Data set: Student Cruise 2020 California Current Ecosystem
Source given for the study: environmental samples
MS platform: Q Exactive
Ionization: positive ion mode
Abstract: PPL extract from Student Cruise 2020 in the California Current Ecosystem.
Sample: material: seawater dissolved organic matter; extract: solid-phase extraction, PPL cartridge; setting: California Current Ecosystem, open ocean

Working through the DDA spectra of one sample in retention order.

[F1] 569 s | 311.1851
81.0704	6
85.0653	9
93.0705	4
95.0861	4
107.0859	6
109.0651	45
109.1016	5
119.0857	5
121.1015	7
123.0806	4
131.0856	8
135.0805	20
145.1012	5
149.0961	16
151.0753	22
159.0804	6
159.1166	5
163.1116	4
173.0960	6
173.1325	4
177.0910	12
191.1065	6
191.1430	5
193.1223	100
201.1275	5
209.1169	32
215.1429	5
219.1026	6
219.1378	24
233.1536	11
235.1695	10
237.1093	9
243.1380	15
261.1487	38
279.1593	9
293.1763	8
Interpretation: Ion formula C17H27O5+; adduct and structure open. (p = 1.00)

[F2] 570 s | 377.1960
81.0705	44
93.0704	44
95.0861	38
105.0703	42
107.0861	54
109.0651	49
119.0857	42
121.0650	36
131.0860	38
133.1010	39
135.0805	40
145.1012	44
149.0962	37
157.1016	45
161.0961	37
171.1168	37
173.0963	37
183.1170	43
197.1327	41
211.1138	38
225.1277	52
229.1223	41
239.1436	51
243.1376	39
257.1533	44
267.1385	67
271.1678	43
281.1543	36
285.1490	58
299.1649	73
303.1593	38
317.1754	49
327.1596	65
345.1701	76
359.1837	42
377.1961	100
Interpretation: Ion formula C21H29O6+; adduct and structure open. Likely class: Prenol lipids. (p = 1.00)

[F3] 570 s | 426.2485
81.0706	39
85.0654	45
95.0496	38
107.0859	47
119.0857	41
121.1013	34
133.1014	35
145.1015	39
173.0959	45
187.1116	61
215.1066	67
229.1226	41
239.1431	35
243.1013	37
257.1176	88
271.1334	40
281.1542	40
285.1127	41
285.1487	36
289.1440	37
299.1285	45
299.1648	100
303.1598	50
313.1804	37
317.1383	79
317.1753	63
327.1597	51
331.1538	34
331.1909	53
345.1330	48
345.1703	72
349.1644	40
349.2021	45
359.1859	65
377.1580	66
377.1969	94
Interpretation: C22H36NO7+; most likely C22H32O7 as [M+NH4]+. No structure assigned. (p = 0.97)

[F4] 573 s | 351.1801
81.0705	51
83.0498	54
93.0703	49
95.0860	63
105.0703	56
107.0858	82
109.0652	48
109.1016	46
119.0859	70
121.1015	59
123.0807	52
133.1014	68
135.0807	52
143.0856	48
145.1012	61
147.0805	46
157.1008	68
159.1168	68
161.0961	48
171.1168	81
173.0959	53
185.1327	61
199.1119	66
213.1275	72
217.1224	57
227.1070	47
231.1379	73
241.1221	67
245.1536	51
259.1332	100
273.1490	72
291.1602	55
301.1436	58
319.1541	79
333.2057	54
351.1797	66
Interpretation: Ion formula C19H27O6+; adduct and structure open. (p = 0.95)

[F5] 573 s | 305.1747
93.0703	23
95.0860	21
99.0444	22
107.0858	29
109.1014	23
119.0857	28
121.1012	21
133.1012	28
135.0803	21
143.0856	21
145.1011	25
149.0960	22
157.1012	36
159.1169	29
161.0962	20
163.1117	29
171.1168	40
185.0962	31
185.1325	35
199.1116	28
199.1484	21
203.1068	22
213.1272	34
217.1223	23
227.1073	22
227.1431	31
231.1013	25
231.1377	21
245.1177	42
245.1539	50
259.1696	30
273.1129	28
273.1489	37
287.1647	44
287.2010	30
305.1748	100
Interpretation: Ion formula C18H25O4+; adduct and structure open. (p = 1.00)

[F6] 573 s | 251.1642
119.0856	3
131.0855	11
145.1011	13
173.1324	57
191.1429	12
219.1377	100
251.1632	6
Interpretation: C15H23O3+; most likely C15H22O3 as [M+H]+. No structure assigned. (p = 0.96).
Candidates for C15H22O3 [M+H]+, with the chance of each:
- 6% C=C1C2CCC(C)(C)C1CCC(=O)C2C(=O)OC
- 4% 3-(2-adamantyl)-2-(methoxymethyl)prop-2-enoic acid, COCC(=CC1C2CC3CC(C2)CC1C3)C(=O)O
- 90% other

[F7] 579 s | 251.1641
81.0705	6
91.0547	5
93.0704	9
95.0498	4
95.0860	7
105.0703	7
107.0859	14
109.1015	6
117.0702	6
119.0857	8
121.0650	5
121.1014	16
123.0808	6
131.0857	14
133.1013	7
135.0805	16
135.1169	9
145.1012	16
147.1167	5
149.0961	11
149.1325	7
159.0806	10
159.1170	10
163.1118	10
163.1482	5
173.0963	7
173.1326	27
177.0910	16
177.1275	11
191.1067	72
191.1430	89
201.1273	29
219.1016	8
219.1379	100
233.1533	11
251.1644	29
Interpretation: Level 3: related to the [M+H]+ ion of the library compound, CC(C(=O)O)=C1CCC2(C)CCC(=O)C(C)C2C1=O, with +H2 -O (-13.9793 Da). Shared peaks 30, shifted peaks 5. Ion C15H23O3+, neutral C15H22O3. Likely change: a carbonyl reduced to CH2. The scaffold is a hypothesis.

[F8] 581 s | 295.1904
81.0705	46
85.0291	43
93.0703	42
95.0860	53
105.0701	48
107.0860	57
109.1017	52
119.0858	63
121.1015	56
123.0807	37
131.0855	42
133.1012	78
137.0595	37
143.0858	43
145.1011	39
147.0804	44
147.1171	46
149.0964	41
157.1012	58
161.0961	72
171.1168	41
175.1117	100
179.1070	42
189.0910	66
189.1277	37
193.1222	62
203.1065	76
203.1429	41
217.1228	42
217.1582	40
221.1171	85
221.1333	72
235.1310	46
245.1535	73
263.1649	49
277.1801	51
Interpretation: Ion formula C17H27O4+; adduct and structure open. (p = 1.00)
